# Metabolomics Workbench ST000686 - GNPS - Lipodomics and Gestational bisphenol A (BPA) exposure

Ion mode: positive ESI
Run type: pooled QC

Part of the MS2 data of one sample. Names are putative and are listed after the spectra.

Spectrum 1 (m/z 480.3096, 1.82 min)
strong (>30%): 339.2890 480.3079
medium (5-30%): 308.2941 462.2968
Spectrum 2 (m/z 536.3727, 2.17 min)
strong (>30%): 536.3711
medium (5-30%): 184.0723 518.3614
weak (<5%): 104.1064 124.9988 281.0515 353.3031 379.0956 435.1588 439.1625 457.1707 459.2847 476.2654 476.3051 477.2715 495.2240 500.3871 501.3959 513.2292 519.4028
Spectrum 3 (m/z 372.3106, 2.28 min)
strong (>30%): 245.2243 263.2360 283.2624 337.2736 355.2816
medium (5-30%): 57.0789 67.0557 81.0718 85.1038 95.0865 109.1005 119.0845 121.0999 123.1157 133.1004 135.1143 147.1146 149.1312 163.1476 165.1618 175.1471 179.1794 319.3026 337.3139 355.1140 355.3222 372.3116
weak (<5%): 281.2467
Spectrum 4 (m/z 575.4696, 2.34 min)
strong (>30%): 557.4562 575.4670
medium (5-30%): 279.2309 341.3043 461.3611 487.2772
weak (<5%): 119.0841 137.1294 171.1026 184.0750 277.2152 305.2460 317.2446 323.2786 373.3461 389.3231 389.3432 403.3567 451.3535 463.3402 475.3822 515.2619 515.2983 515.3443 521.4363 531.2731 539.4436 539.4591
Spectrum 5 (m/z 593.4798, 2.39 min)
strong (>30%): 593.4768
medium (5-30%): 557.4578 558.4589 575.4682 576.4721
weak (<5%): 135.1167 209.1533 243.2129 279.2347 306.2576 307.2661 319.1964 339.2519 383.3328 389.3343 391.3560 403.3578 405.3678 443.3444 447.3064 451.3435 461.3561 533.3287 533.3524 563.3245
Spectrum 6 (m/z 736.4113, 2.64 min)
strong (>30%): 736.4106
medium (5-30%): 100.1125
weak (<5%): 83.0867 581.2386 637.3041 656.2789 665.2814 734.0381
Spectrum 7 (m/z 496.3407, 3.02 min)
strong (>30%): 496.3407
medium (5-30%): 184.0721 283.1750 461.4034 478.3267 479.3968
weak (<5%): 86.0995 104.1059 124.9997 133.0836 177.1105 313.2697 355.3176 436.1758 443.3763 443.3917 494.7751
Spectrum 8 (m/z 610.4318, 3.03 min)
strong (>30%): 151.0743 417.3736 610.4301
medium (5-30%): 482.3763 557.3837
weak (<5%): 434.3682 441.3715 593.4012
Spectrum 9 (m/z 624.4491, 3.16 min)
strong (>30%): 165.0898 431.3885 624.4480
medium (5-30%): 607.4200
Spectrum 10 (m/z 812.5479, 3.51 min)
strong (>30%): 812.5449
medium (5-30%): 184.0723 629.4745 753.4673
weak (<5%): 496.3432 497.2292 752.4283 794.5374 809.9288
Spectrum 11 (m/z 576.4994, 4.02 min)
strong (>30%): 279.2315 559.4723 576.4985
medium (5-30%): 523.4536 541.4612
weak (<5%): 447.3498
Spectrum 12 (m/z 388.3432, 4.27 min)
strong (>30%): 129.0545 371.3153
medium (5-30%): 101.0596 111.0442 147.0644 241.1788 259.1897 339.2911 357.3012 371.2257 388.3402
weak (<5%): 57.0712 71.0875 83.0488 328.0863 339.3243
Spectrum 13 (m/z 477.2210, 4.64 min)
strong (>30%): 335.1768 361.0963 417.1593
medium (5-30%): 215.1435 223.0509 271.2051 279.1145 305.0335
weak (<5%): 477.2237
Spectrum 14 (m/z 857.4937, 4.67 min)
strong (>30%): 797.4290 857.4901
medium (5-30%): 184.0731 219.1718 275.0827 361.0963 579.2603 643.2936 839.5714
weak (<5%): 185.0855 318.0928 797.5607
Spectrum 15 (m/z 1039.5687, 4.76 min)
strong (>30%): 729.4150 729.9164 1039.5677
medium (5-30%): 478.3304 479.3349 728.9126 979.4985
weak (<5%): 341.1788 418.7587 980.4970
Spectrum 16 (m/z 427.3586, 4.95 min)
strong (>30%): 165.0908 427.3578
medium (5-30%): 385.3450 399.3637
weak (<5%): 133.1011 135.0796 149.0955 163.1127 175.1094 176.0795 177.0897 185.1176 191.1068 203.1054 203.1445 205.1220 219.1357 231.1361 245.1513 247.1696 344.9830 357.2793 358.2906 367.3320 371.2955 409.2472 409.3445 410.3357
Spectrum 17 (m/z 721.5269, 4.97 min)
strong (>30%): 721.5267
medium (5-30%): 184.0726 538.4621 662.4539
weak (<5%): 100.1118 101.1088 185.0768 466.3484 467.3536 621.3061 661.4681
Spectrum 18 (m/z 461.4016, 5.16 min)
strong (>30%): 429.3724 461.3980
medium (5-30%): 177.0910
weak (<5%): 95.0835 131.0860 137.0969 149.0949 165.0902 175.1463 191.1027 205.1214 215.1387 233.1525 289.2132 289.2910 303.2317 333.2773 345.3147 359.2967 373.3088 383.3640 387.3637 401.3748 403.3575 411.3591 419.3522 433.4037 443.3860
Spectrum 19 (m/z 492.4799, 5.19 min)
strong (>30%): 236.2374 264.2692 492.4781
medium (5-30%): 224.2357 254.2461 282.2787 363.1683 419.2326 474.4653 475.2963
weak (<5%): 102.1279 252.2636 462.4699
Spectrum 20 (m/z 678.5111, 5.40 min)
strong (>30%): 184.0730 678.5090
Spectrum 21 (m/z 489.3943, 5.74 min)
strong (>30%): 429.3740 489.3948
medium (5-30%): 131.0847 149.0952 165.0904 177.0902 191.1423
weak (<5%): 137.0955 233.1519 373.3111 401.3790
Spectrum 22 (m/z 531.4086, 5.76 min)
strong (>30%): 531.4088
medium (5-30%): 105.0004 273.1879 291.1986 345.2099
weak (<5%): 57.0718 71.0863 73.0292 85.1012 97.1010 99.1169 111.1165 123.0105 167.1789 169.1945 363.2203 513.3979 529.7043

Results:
1 (480.3096): lysophosphatidylethanolamine; LPE 18:1; C23H46NO7P; [M+H]+. Double-bond position and branching are not determined.
Annotated peaks: 308.2941 = C20H38NO+; 339.2890 = C21H39O3+; 462.2968 = C23H45NO6P+ (loss of H2O); 480.3079 = C23H47NO7P+ precursor
2 (536.3727): [M+H]+ of LPC 19:1, C27H54NO7P (rule-based lipid annotation).
Annotated peaks: 104.1064 = C5H14NO+; 124.9988 = C2H6O4P+; 184.0723 = C5H15NO4P+; 353.3031 = C22H41O3+; 459.2847 = C24H44O6P+ (loss of C3H11NO); 518.3614 = C27H53NO6P+ (loss of H2O); 536.3711 = C27H55NO7P+ precursor
3 (372.3106): Lipid MG 18:2 (C21H38O4, [M+NH4]+); chains and positions are not fixed.
Annotated peaks: 109.1005 = C8H13+; 119.0845 = C9H11+; 123.1157 = C9H15+; 133.1004 = C10H13+; 163.1476 = C12H19+; 175.1471 = C13H19+; 179.1794 = C13H23+; 263.2360 = C18H31O+; 281.2467 = C18H33O2+ (loss of C3H9NO2); 283.2624 = C18H35O2+ (loss of C3H7NO2); 337.2736 = C21H37O3+ (loss of H2O + NH3); 355.2816 = C21H39O4+ (loss of NH3); 372.3116 = C21H42NO4+ precursor
4 (575.4696): Best ion formula, uncertain: C36H63O5+.
Annotated peaks: 277.2152 = C18H29O2+; 279.2309 = C18H31O2+; 305.2460 = C20H33O2+; 341.3043 = C21H41O3+; 373.3461 = C26H45O+; 389.3432 = C26H45O2+; 403.3567 = C27H47O2+; 461.3611 = C29H49O4+; 463.3402 = C28H47O5+; 521.4363 = C36H57O2+ (loss of 3 H2O); 539.4436 = C36H59O3+ (loss of 2 H2O); 557.4562 = C36H61O4+ (loss of H2O); 575.4670 = C36H63O5+ precursor
5 (593.4798): Composition C36H65O6+; not identified further. Class: Fatty Acyls.
Annotated peaks: 135.1167 = C10H15+; 209.1533 = C13H21O2+; 339.2519 = C20H35O4+; 391.3560 = C26H47O2+; 403.3578 = C27H47O2+; 451.3435 = C27H47O5+; 557.4578 = C36H61O4+ (loss of 2 H2O); 575.4682 = C36H63O5+ (loss of H2O); 593.4768 = C36H65O6+ precursor
6 (736.4113): Unknown.
7 (496.3407): Composition C24H51NO7P+; not identified further. Possibly formed in the source.
Annotated peaks: 104.1059 = C5H14NO+; 124.9997 = C2H6O4P+; 184.0721 = C5H15NO4P+; 478.3267 = C24H49NO6P+ (loss of H2O); 496.3407 = C24H51NO7P+ precursor
8 (610.4318): Likely formula C34H56O8 ([M+NH4]+, ion C34H60NO8+). Class: Prenol lipids.
Annotated peaks: 151.0743 = C9H11O2+; 417.3736 = C28H49O2+; 441.3715 = C30H49O2+; 482.3763 = C32H50O3+•; 557.3837 = C34H53O6+ (loss of 2 H2O + NH3); 593.4012 = C34H57O8+ (loss of NH3); 610.4301 = C34H60NO8+ precursor
Possible structures for C34H56O8 [M+NH4]+ (probability): 19% Cc1c(OC2OC(C(=O)O)C(O)C(O)C2O)cc2c(c1C)OC(C)(CCCC(C)CCCC(C)CCCC(C)C)CC2 (in silico); 81% other
9 (624.4491): Likely formula C35H58O8 ([M+NH4]+, ion C35H62NO8+). Class: Prenol lipids.
Annotated peaks: 165.0898 = C10H13O2+; 431.3885 = C29H51O2+; 607.4200 = C35H59O8+ (loss of NH3); 624.4480 = C35H62NO8+ precursor
Possible structures for C35H58O8 [M+NH4]+ (probability): 23% Cc1c(C)c2c(c(C)c1OC1OC(C(=O)O)C(O)C(O)C1O)CCC(C)(CCCC(C)CCCC(C)CCCC(C)C)O2 (in silico); 77% other
10 (812.5479): Unassigned.
11 (576.4994): Likely formula C36H62O4 ([M+NH4]+, ion C36H66NO4+). Class: Fatty Acyls.
Annotated peaks: 279.2315 = C18H31O2+; 523.4536 = C36H59O2+ (loss of 2 H2O + NH3); 541.4612 = C36H61O3+ (loss of H2O + NH3); 559.4723 = C36H63O4+ (loss of NH3); 576.4985 = C36H66NO4+ precursor
12 (388.3432): Composition C22H46NO4+; not identified further. Class: Fatty Acyls.
Annotated peaks: 83.0488 = C5H7O+; 101.0596 = C5H9O2+; 111.0442 = C6H7O2+; 129.0545 = C6H9O3+; 147.0644 = C6H11O4+; 259.1897 = C14H27O4+; 339.2911 = C21H39O3+ (loss of CH7NO); 357.3012 = C21H41O4+ (loss of CH5N); 371.3153 = C22H43O4+ (loss of NH3); 388.3402 = C22H46NO4+ precursor
13 (477.2210): Not annotated.
14 (857.4937): No annotation.
15 (1039.5687): No annotation.
16 (427.3586): Best ion formula, uncertain: C29H47O2+.
Annotated peaks: 133.1011 = C10H13+; 135.0796 = C9H11O+; 149.0955 = C10H13O+; 165.0908 = C10H13O2+; 177.0897 = C11H13O2+; 191.1068 = C12H15O2+; 203.1054 = C13H15O2+; 205.1220 = C13H17O2+; 247.1696 = C16H23O2+; 357.2793 = C24H37O2+ (loss of C5H10); 371.2955 = C25H39O2+ (loss of C4H8); 385.3450 = C27H45O+ (loss of C2H2O); 399.3637 = C28H47O+ (loss of CO); 409.3445 = C29H45O+ (loss of H2O); 427.3578 = C29H47O2+ precursor
17 (721.5269): Likely formula C39H75N2O6P ([M+Na]+, ion C39H75N2NaO6P+). Class: Sphingolipids.
Annotated peaks: 100.1118 = C6H14N+; 661.4681 = C36H67N2NaO5P+ (loss of C3H8O); 662.4539 = C36H66NNaO6P+ (loss of C3H9N); 721.5267 = C39H75N2NaO6P+ precursor
18 (461.4016): Likely formula C30H52O3 ([M+H]+, ion C30H53O3+).
Annotated peaks: 131.0860 = C10H11+; 137.0969 = C9H13O+; 149.0949 = C10H13O+; 165.0902 = C10H13O2+; 177.0910 = C11H13O2+; 205.1214 = C13H17O2+; 233.1525 = C15H21O2+; 303.2317 = C20H31O2+; 333.2773 = C22H37O2+; 345.3147 = C24H41O+; 373.3088 = C25H41O2+ (loss of C5H12O); 387.3637 = C27H47O+ (loss of C3H6O2); 401.3748 = C28H49O+ (loss of C2H4O2); 403.3575 = C27H47O2+ (loss of C3H6O); 411.3591 = C29H47O+ (loss of CH6O2); 419.3522 = C27H47O3+ (loss of C3H6); 429.3724 = C29H49O2+ (loss of CH4O); 433.4037 = C29H53O2+ (loss of CO); 443.3860 = C30H51O2+ (loss of H2O); 461.3980 = C30H53O3+ precursor
Possible structures for C30H52O3 [M+H]+ (probability): 23% COC12OC(C)(CCCC(C)CCCC(C)CCCC(C)C)CCC1=C(C)C(=O)C(C)=C2C; 11% COCc1c(C)c(C)c(O)c2c1OC(C)(CCCC(C)CCCC(C)CCCC(C)C)CC2; 6% COCc1c(C)c2c(c(C)c1O)CCC(C)(CCCC(C)CCCC(C)CCCC(C)C)O2; 6% COC1Cc2c(C)c(O)c(C)c(C)c2OC1(C)CCCC(C)CCCC(C)CCCC(C)C; 6% COC(C)(CCCC(C)CCCC(C)CCCC(C)C)CCC1=C(C)C(=O)C(C)=C(C)C1=O; 48% other
19 (492.4799): Composition C32H62NO2+; not identified further. Class: Sphingolipids.
Annotated peaks: 102.1279 = C6H16N+; 224.2357 = C15H30N+; 236.2374 = C16H30N+; 254.2461 = C16H32NO+; 264.2692 = C18H34N+; 282.2787 = C18H36NO+; 474.4653 = C32H60NO+ (loss of H2O); 492.4781 = C32H62NO2+ precursor
20 (678.5111): Likely formula C36H72NO8P ([M+H]+, ion C36H73NO8P+). Class: Glycerophospholipids.
Annotated peaks: 184.0730 = C5H15NO4P+; 678.5090 = C36H73NO8P+ precursor
21 (489.3943): Composition C31H53O4+; not identified further.
Annotated peaks: 131.0847 = C10H11+; 137.0955 = C9H13O+; 149.0952 = C10H13O+; 165.0904 = C10H13O2+; 177.0902 = C11H13O2+; 191.1423 = C13H19O+; 233.1519 = C15H21O2+; 373.3111 = C25H41O2+; 401.3790 = C28H49O+ (loss of C3H4O3); 429.3740 = C29H49O2+ (loss of C2H4O2); 489.3948 = C31H53O4+ precursor
22 (531.4086): Likely formula C30H58O5S ([M+H]+, ion C30H59O5S+). Class: Carboxylic acids and derivatives.
Annotated peaks: 71.0863 = C5H11+; 73.0292 = C3H5O2+; 85.1012 = C6H13+; 97.1010 = C7H13+; 99.1169 = C7H15+; 105.0004 = C3H5O2S+; 111.1165 = C8H15+; 123.0105 = C3H7O3S+; 167.1789 = C12H23+; 169.1945 = C12H25+; 273.1879 = C15H29O2S+; 291.1986 = C15H31O3S+; 345.2099 = C18H33O4S+; 363.2203 = C18H35O5S+; 513.3979 = C30H57O4S+ (loss of H2O); 531.4088 = C30H59O5S+ precursor
Possible structures for C30H58O5S [M+H]+ (probability): 14% CCCCCCCCCCCCOC(=O)CCSCCC(=O)OCCCCCCCCCCCCO (in silico); 13% Didodecyl 3,3'-sulphinylbispropionate, CCCCCCCCCCCCOC(=O)CC[S+]([O-])CCC(=O)OCCCCCCCCCCCC; 8% CCCCCCCCCCCCOC(=O)CCSCCC(=O)OCCCCCCC(O)CCCCC; 65% other
